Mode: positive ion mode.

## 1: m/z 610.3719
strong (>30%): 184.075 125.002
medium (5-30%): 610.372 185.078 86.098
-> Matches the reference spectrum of PC 21:1;O2: C29H56NO10P, ion [M+H]+. (phosphatidylcholine). RT = 184 s

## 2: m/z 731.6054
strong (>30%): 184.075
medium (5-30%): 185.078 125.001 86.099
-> SM 36:1;O2, C41H83N2O6P, [M+H]+ (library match). Sum composition; the individual chains are not resolved. RT = 323 s

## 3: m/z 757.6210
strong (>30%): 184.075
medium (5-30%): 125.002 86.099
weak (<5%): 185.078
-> Fragments are those of a sphingomyelin. Mass fits SM 38:2;O2, C43H85N2O6P, as [M+H]+. RT = 353 s

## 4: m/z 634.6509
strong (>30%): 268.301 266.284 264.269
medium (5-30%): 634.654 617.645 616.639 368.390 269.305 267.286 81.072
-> The ion is C42H84NO2+. RT = 480 s

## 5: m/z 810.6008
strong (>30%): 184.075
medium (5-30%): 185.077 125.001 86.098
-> The ion is C44H86NNaO8P+. Class: Glycerophospholipids. This ion alone may not settle the call. RT = 481 s

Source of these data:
Source: Mus musculus
Instrument: maXis
Study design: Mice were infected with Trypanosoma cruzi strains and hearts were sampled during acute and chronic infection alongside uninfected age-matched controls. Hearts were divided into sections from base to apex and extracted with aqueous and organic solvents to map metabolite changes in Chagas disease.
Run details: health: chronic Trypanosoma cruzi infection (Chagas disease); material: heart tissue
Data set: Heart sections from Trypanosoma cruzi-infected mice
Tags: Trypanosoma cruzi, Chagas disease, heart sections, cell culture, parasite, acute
